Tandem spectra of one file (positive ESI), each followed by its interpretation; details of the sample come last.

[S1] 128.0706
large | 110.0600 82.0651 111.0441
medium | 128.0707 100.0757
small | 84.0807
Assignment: Ion formula C6H10NO2+; adduct and structure open. (p = 1.00). RT = 27.2 min.
Assigned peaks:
- 128.0707 = precursor
- 111.0441 = C6H7O2+ loss of NH3
- 110.0600 = C6H8NO+ loss of H2O
- 100.0757 = C5H10NO+ loss of CO
- 82.0651 = C5H8N+ loss of CH2O2

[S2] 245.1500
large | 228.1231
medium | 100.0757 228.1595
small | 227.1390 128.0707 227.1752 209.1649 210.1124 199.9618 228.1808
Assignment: Ion formula C11H21N2O4+; adduct and structure open. (p = 0.92). RT = 27.2 min.
Assigned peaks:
- 228.1231 = C11H18NO4+ loss of NH3
- 227.1390 = C11H19N2O3+ loss of H2O
- 210.1124 = C11H16NO3+ loss of H2O + NH3
- 128.0707 = C6H10NO2+
- 100.0757 = C5H10NO+

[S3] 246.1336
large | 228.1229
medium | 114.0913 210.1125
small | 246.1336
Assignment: C11H20NO5+; most likely C11H19NO5 as [M+H]+. No structure assigned. (p = 0.72). RT = 27.5 min.
Assigned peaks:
- 246.1336 = precursor
- 228.1229 = C11H18NO4+ loss of H2O
- 210.1125 = C11H16NO3+ loss of 2 H2O
- 114.0913 = C6H12NO+
Candidates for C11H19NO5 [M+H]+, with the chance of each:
- 6-(4-carboxybutanoylamino)hexanoic acid, O=C(O)CCCCCNC(=O)CCCC(=O)O (in silico): 0.10
- none of these: 0.90

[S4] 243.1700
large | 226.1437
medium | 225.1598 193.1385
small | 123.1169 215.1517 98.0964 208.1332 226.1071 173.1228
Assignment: C12H23N2O3+; most likely C12H22N2O3 as [M+H]+. No structure assigned. (p = 0.85). RT = 27.6 min.
Assigned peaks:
- 226.1437 = C12H20NO3+ loss of NH3
- 225.1598 = C12H21N2O2+ loss of H2O
- 123.1169 = C9H15+
- 98.0964 = C6H12N+
Candidates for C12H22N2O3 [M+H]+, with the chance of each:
- NCCCCCCNC(=O)CC=CCC(=O)O (in silico): 0.13
- none of these: 0.87

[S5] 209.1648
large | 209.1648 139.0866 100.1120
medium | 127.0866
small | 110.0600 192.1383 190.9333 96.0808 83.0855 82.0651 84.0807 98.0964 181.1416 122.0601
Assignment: C12H21N2O+; most likely C12H20N2O as [M+H]+. No structure assigned. (p = 0.92). RT = 27.6 min.
Assigned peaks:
- 209.1648 = precursor
- 192.1383 = C12H18NO+ loss of NH3
- 139.0866 = C7H11N2O+ loss of C5H10
- 127.0866 = C6H11N2O+ loss of C6H10
- 110.0600 = C6H8NO+ loss of C6H13N
- 100.1120 = C6H14N+
- 96.0808 = C6H10N+
- 83.0855 = C6H11+

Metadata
Source given for the study: environmental samples
Instrument: LTQ Orbitrap Velos Pro
Preparation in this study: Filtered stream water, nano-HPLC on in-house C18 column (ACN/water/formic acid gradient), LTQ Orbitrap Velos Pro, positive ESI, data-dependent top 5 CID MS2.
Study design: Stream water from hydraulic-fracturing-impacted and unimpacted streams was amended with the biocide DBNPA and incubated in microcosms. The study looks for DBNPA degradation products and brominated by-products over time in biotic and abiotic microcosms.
Health: hydraulic fracturing impacted
Setting: Laurel stream
Time: day 0
Treatment: DBNPA biocide
Material: stream water
Microcosm type: abiotic
Dataset: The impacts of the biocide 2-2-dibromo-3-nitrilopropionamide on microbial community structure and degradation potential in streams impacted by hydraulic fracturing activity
